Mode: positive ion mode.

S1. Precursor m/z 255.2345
{"mzs": [81.0704, 83.0852, 85.0825, 85.0958, 93.0732, 95.0874, 97.0642, 97.1009, 101.0587, 107.0875, 109.1030, 111.0842, 116.1087, 125.0978, 126.1151, 129.0898, 131.0929, 135.1195, 139.1147, 143.1117, 149.1358, 158.1580, 163.1468, 164.9814, 167.1441, 169.1638, 171.1367, 171.1802, 181.1628, 211.1315, 219.2146, 220.2153, 237.2244, 239.1603, 239.2361, 255.2350], "intensities": [28, 31, 7, 11, 11, 19, 37, 22, 8, 18, 14, 11, 8, 35, 9, 7, 7, 17, 27, 11, 22, 7, 16, 7, 22, 7, 17, 7, 30, 8, 78, 23, 100, 7, 8, 44], "ion": ["C6H9+", "C6H11+", "", "", "", "C7H11+", "C6H9O+", "C7H13+", "C5H9O2+", "C8H11+", "C8H13+", "", "", "C8H13O+", "", "C7H13O2+", "", "", "", "", "", "", "", "", "C11H19O+", "", "", "", "", "", "C16H27+", "", "C16H29O+", "", "", "precursor"]}
Composition C16H31O2+; not identified further. tR 9.5 min.

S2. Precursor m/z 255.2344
{"mzs": [83.0869, 85.1015, 95.0845, 97.1027, 99.1186, 102.0943, 109.1007, 111.0818, 115.0832, 116.0838, 121.1004, 122.1058, 133.9731, 135.1181, 136.1234, 137.1360, 139.1140, 143.1086, 149.1353, 153.1310, 160.9780, 163.1515, 167.1431, 190.0007, 199.1728, 219.2130, 220.2130, 220.2780, 236.1443, 237.1548, 237.2238, 238.2318, 239.2384, 240.2421, 244.1392, 255.2357], "intensities": [38, 26, 22, 17, 12, 9, 24, 34, 19, 12, 26, 9, 9, 24, 12, 17, 46, 30, 38, 25, 10, 23, 14, 16, 22, 40, 25, 12, 9, 14, 100, 14, 29, 10, 9, 51], "ion": ["C6H11+", "C6H13+", "C7H11+", "C7H13+", "C7H15+", "", "C8H13+", "C7H11O+", "", "", "C9H13+", "", "", "C10H15+", "", "", "C9H15O+", "C8H15O2+", "", "", "", "", "C11H19O+", "", "", "C16H27+", "", "", "", "", "C16H29O+", "", "", "", "", "precursor"]}
Composition C16H31O2+; not identified further. tR 9.5 min.

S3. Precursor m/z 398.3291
{"mzs": [81.0728, 85.0650, 93.0707, 95.0855, 105.0686, 107.0859, 117.0738, 119.0867, 120.0825, 121.1022, 123.1164, 129.1272, 133.1010, 135.1172, 137.1352, 145.0994, 149.1348, 163.0907, 163.1478, 166.0885, 177.1290, 187.1516, 191.1845, 193.1676, 205.1981, 261.2600, 271.2436, 289.2573, 290.2548, 350.2632, 363.2957, 381.3022, 382.3054, 396.2563, 396.2975, 396.3715], "intensities": [14, 6, 6, 15, 8, 16, 8, 11, 19, 13, 11, 6, 12, 12, 5, 8, 9, 5, 11, 19, 6, 12, 9, 5, 9, 14, 50, 100, 17, 9, 15, 72, 14, 8, 25, 6], "ion": ["", "C5H9O+", "C7H9+", "C7H11+", "C8H9+", "C8H11+", "", "C9H11+", "", "C9H13+", "C9H15+", "C8H17O+", "C10H13+", "C10H15+", "", "", "C11H17+", "", "C12H19+", "C9H12NO2+", "C12H17O+", "", "", "", "C15H25+", "C19H33+", "C20H31+", "C20H33O+", "", "", "C23H39O3+", "C23H41O4+", "", "", "", ""]}
Composition C23H44NO4+; not identified further. Class: Glycerolipids. tR 9.5 min.

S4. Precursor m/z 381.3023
{"mzs": [81.0694, 83.0892, 93.0693, 95.0847, 100.0744, 107.0856, 109.1026, 118.0890, 119.0847, 121.1021, 123.1203, 131.0862, 135.1188, 137.1339, 145.1005, 149.1351, 153.1266, 159.1185, 173.1317, 187.1488, 188.1602, 191.1802, 205.1997, 247.2448, 261.2615, 271.2424, 283.1908, 289.2549, 290.2568, 311.1877, 359.2409, 362.3168, 363.2903, 364.2842, 379.2847, 381.3019], "intensities": [15, 5, 8, 14, 10, 10, 12, 24, 6, 28, 8, 12, 16, 8, 6, 7, 5, 10, 6, 7, 5, 15, 11, 5, 9, 31, 5, 100, 18, 5, 8, 6, 16, 5, 52, 81], "ion": ["C6H9+", "", "C7H9+", "C7H11+", "", "C8H11+", "C8H13+", "", "C9H11+", "C9H13+", "", "C10H11+", "C10H15+", "C10H17+", "C11H13+", "C11H17+", "C10H17O+", "C12H15+", "C13H17+", "C14H19+", "", "C14H23+", "", "C18H31+", "C19H33+", "C20H31+", "C16H27O4+", "C20H33O+", "", "", "", "", "C23H39O3+", "", "", "precursor"]}
Composition C23H41O4+; not identified further. tR 9.6 min.

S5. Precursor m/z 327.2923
{"mzs": [81.0709, 83.0865, 85.1022, 95.0855, 97.0643, 97.1017, 109.0639, 109.1019, 111.1171, 119.0859, 121.1025, 123.1160, 133.1030, 135.1197, 139.1134, 147.1191, 149.1372, 163.1498, 165.1309, 171.1366, 177.1664, 179.1438, 179.1827, 183.1204, 189.1639, 221.2304, 239.2396, 245.0058, 245.2294, 263.2379, 264.2444, 281.2480, 282.2585, 313.2726, 325.2310, 327.2954], "intensities": [87, 64, 24, 100, 21, 52, 21, 52, 51, 32, 28, 36, 23, 43, 35, 41, 36, 28, 41, 30, 36, 26, 21, 20, 23, 20, 50, 25, 30, 83, 30, 82, 21, 32, 20, 29], "ion": ["C6H9+", "C6H11+", "C6H13+", "C7H11+", "C6H9O+", "C7H13+", "C7H9O+", "C8H13+", "C8H15+", "C9H11+", "C9H13+", "C9H15+", "C10H13+", "", "C9H15O+", "C11H15+", "", "C12H19+", "", "", "", "C12H19O+", "", "", "", "", "C16H31O+", "", "C18H29+", "C18H31O+", "", "C18H33O2+", "", "", "", ""]}
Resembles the [M+H]+ spectrum of FA 18:2 ethyl ester (m/z 309.2788); the precursor differs by +H2O. Ion formula C20H39O3+. The scaffold is a hypothesis. tR 9.6 min.

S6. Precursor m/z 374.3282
{"mzs": [81.0704, 83.0859, 93.0702, 95.0860, 97.1008, 109.1017, 111.1171, 121.1015, 123.1177, 135.1174, 149.1328, 151.1501, 163.1508, 165.1674, 191.1799, 247.2436, 248.2482, 263.2400, 265.2542, 266.2585, 283.2664, 339.2239, 339.2911, 340.2959, 357.3016, 358.3074], "intensities": [4, 10, 5, 10, 7, 10, 6, 15, 6, 13, 9, 6, 3, 4, 3, 24, 5, 3, 100, 19, 13, 5, 71, 16, 56, 16], "ion": ["", "C6H11+", "C7H9+", "C7H11+", "C7H13+", "C8H13+", "C8H15+", "C9H13+", "C9H15+", "C10H15+", "C11H17+", "C11H19+", "", "", "", "C18H31+", "", "", "C18H33O+", "", "C18H35O2+", "", "C21H39O3+", "", "C21H41O4+", ""]}
Lipid MG 18:1 (C21H40O4, [M+NH4]+); chains and positions are not fixed. tR 9.6 min.

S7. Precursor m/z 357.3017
{"mzs": [81.0693, 83.0846, 85.1017, 95.0859, 97.1013, 107.0856, 109.1016, 111.1158, 121.1022, 123.1190, 135.1180, 137.1343, 139.1124, 149.1358, 151.1499, 163.1520, 165.1648, 247.2454, 248.2466, 265.2547, 266.2585, 283.2655, 339.2909, 340.2950, 357.3021], "intensities": [15, 12, 3, 15, 9, 4, 13, 3, 19, 5, 20, 4, 4, 9, 4, 6, 4, 32, 6, 100, 19, 10, 78, 16, 25], "ion": ["C6H9+", "C6H11+", "C6H13+", "C7H11+", "C7H13+", "C8H11+", "C8H13+", "C8H15+", "C9H13+", "C9H15+", "C10H15+", "C10H17+", "C9H15O+", "", "C11H19+", "", "C12H21+", "C18H31+", "", "C18H33O+", "", "C18H35O2+", "C21H39O3+", "", ""]}
MG 18:1, C21H40O4, [M+H]+ (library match). Class: monoacylglycerol. May be an in-source fragment of S6. tR 9.7 min.

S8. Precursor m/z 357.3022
{"mzs": [81.0696, 83.0853, 95.0860, 97.1013, 107.0842, 109.1032, 111.1178, 121.1022, 123.1175, 135.1188, 149.1338, 151.1511, 163.1507, 165.1647, 247.2439, 248.2471, 265.2547, 266.2588, 283.2660, 339.2918, 340.2949, 357.3010], "intensities": [10, 10, 7, 8, 4, 12, 5, 16, 6, 20, 7, 4, 4, 4, 35, 8, 100, 18, 10, 67, 14, 21], "ion": ["C6H9+", "C6H11+", "C7H11+", "C7H13+", "", "C8H13+", "C8H15+", "C9H13+", "C9H15+", "C10H15+", "C11H17+", "", "C12H19+", "C12H21+", "C18H31+", "", "C18H33O+", "", "C18H35O2+", "C21H39O3+", "", "precursor"]}
Lipid MG 18:1 (C21H40O4, [M+H]+), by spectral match. Double-bond position and branching are not determined. Belongs to monoacylglycerol. Possibly an in-source product of S6. tR 9.7 min.

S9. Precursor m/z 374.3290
{"mzs": [81.0703, 83.0857, 93.0695, 95.0854, 97.0646, 97.1013, 107.0859, 111.0815, 111.1173, 112.0273, 121.1024, 123.1182, 127.1110, 135.1180, 137.1330, 149.1340, 163.1504, 223.0505, 247.2438, 248.2478, 265.2550, 266.2569, 283.2661, 284.2654, 339.2221, 339.2928, 340.2937, 341.2859, 357.3010, 358.3046], "intensities": [6, 6, 3, 8, 3, 7, 3, 4, 4, 4, 17, 6, 3, 20, 3, 11, 5, 3, 34, 7, 100, 17, 10, 3, 4, 82, 19, 3, 52, 10], "ion": ["C6H9+", "C6H11+", "", "C7H11+", "", "C7H13+", "", "", "", "", "C9H13+", "C9H15+", "", "C10H15+", "", "C11H17+", "C12H19+", "", "C18H31+", "", "C18H33O+", "", "C18H35O2+", "", "", "C21H39O3+", "", "", "C21H41O4+", ""]}
Lipid MG 18:1 (C21H40O4, [M+NH4]+); chains and positions are not fixed. tR 9.7 min.

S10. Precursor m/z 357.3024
{"mzs": [81.0692, 83.0851, 95.0859, 97.1017, 109.1017, 121.1023, 123.1169, 135.1176, 149.1331, 247.2447, 248.2477, 265.2548, 266.2584, 283.2629, 339.2919, 340.2944, 357.3017], "intensities": [7, 4, 6, 5, 6, 13, 3, 9, 7, 27, 6, 100, 16, 11, 64, 14, 22], "ion": ["C6H9+", "C6H11+", "C7H11+", "C7H13+", "C8H13+", "C9H13+", "C9H15+", "C10H15+", "C11H17+", "C18H31+", "", "C18H33O+", "", "C18H35O2+", "C21H39O3+", "", "precursor"]}
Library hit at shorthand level: MG 18:1 | C21H40O4 | [M+H]+. Belongs to monoacylglycerol. Co-elutes with S6, which gives this ion as a fragment: possibly formed in the source. tR 9.7 min.

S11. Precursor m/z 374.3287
{"mzs": [81.0698, 83.0852, 95.0853, 97.1007, 107.0835, 109.1008, 111.1170, 121.1012, 123.1188, 135.1194, 137.1343, 149.1353, 151.1495, 247.2439, 265.2551, 266.2575, 283.2632, 339.2202, 339.2913, 340.2959, 357.3010, 358.3053], "intensities": [6, 4, 8, 6, 4, 6, 5, 15, 5, 11, 3, 7, 6, 25, 100, 16, 12, 3, 89, 18, 40, 14], "ion": ["C6H9+", "C6H11+", "C7H11+", "C7H13+", "", "C8H13+", "C8H15+", "C9H13+", "C9H15+", "C10H15+", "", "", "C11H19+", "C18H31+", "C18H33O+", "", "C18H35O2+", "", "C21H39O3+", "", "C21H41O4+", ""]}
Lipid MG 18:1 (C21H40O4, [M+NH4]+); chains and positions are not fixed. tR 9.7 min.

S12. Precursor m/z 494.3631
{"mzs": [155.0116, 317.2269, 322.3481, 323.3519, 340.3578, 341.3656, 420.3141, 453.3315, 475.3819, 476.3498, 494.3617], "intensities": [4, 2, 48, 10, 12, 1, 2, 2, 2, 4, 100], "ion": ["C3H8O5P+", "", "C22H44N+", "", "C22H46NO+", "", "", "", "", "C25H51NO5P+", "precursor"]}
Tentative: LPE O-20:1 (C25H52NO6P, [M+H]+). Double-bond position and branching are not determined. Belongs to ether lysophosphatidylethanolamine. tR 9.7 min.

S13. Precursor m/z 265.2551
{"mzs": [81.0706, 82.0722, 83.0846, 85.0646, 95.0856, 96.0837, 97.1008, 98.0631, 107.0833, 109.1014, 111.0442, 111.1192, 121.1035, 123.1177, 125.0962, 135.1172, 139.1173, 149.1329, 151.1491, 153.0865, 153.1302, 153.1650, 161.0300, 163.1472, 165.1341, 165.1663, 166.1671, 167.9965, 205.2031, 247.2455, 248.2494, 249.2433, 265.2560], "intensities": [6, 2, 2, 2, 5, 2, 6, 2, 2, 6, 2, 4, 5, 3, 2, 10, 2, 3, 1, 1, 2, 2, 3, 2, 2, 7, 2, 2, 3, 13, 4, 1, 100], "ion": ["C6H9+", "", "C6H11+", "C5H9O+", "C7H11+", "", "C7H13+", "", "", "C8H13+", "", "C8H15+", "C9H13+", "C9H15+", "C8H13O+", "C10H15+", "", "C11H17+", "C11H19+", "", "", "C11H21+", "", "C12H19+", "", "C12H21+", "", "", "", "C18H31+", "", "", "precursor"]}
Composition C18H33O+; not identified further. Class: Fatty Acyls. tR 9.7 min.

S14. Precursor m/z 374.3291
{"mzs": [81.0694, 95.0856, 109.1015, 121.1024, 123.1171, 135.1190, 149.1333, 151.1498, 165.1678, 247.2439, 248.2494, 265.2548, 266.2580, 283.2646, 339.2919, 340.2945, 357.3018, 358.3067], "intensities": [5, 5, 5, 9, 3, 10, 5, 3, 3, 24, 4, 100, 16, 14, 70, 12, 80, 14], "ion": ["C6H9+", "C7H11+", "C8H13+", "C9H13+", "", "C10H15+", "C11H17+", "", "", "C18H31+", "", "C18H33O+", "", "C18H35O2+", "C21H39O3+", "", "C21H41O4+", ""]}
Lipid MG 18:1 (C21H40O4, [M+NH4]+); chains and positions are not fixed. tR 9.8 min.

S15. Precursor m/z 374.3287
{"mzs": [81.0691, 83.0846, 95.0864, 97.1012, 109.1017, 121.1013, 135.1191, 149.1344, 165.1644, 247.2440, 248.2479, 265.2552, 266.2591, 283.2648, 339.2914, 340.2958, 357.3015, 358.3054], "intensities": [4, 4, 5, 6, 6, 11, 6, 6, 3, 24, 3, 100, 16, 14, 58, 12, 75, 15], "ion": ["C6H9+", "", "C7H11+", "C7H13+", "C8H13+", "C9H13+", "C10H15+", "C11H17+", "", "C18H31+", "", "C18H33O+", "", "C18H35O2+", "C21H39O3+", "", "C21H41O4+", ""]}
Lipid MG 18:1 (C21H40O4, [M+NH4]+); chains and positions are not fixed. tR 9.8 min.

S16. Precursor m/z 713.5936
{"mzs": [121.1023, 135.1183, 149.1321, 247.2451, 248.2522, 265.2543, 266.2574, 283.2658, 339.2923, 340.2937, 353.2670, 354.2738, 357.3020, 358.3049, 379.2794, 380.2886], "intensities": [8, 6, 5, 22, 4, 81, 17, 9, 62, 17, 3, 3, 100, 21, 8, 6], "ion": ["C9H13+", "C10H15+", "C11H17+", "C18H31+", "", "C18H33O+", "", "C18H35O2+", "C21H39O3+", "", "", "", "C21H41O4+", "", "", ""]}
Composition C42H81O8+; not identified further. Class: Glycerolipids. tR 9.8 min.

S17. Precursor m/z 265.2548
{"mzs": [81.0692, 82.0695, 83.0868, 84.0884, 85.1020, 93.0694, 95.0841, 96.0900, 97.0672, 97.1010, 109.0995, 111.0788, 113.0966, 119.0857, 121.1029, 122.1046, 123.0832, 123.1197, 125.0969, 125.1370, 135.1164, 137.1331, 143.1441, 149.1362, 153.1279, 163.1478, 164.1508, 165.1654, 166.1674, 170.1634, 191.1806, 205.1978, 247.2429, 248.2460, 250.8964, 265.2552], "intensities": [6, 1, 3, 1, 3, 1, 2, 1, 2, 8, 7, 1, 1, 1, 14, 1, 1, 3, 4, 1, 6, 3, 1, 4, 2, 4, 1, 3, 1, 1, 1, 1, 16, 5, 1, 100], "ion": ["C6H9+", "", "C6H11+", "", "C6H13+", "C7H9+", "", "", "C6H9O+", "C7H13+", "", "", "C7H13O+", "C9H11+", "C9H13+", "", "", "", "C8H13O+", "", "C10H15+", "C10H17+", "C9H19O+", "", "C10H17O+", "C12H19+", "", "C12H21+", "", "", "C14H23+", "C15H25+", "C18H31+", "", "", "precursor"]}
Composition C18H33O+; not identified further. tR 9.8 min.

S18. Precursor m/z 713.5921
{"mzs": [109.1023, 121.1024, 123.1185, 135.1177, 149.1329, 151.1487, 247.2449, 248.2470, 265.2544, 266.2579, 283.2642, 339.2914, 340.2939, 357.3011, 358.3040], "intensities": [3, 7, 5, 12, 6, 3, 27, 5, 87, 23, 9, 71, 15, 100, 19], "ion": ["", "C9H13+", "C9H15+", "C10H15+", "C11H17+", "", "C18H31+", "", "C18H33O+", "", "C18H35O2+", "C21H39O3+", "", "C21H41O4+", ""]}
Composition C42H81O8+; not identified further. Class: Glycerolipids. tR 9.8 min.

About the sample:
Source: Mus musculus
MS platform: maXis
Preparation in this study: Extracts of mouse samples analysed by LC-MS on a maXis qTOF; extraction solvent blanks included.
Sample: model: MUP-uPA; genotype: Cd8a knockout
Title: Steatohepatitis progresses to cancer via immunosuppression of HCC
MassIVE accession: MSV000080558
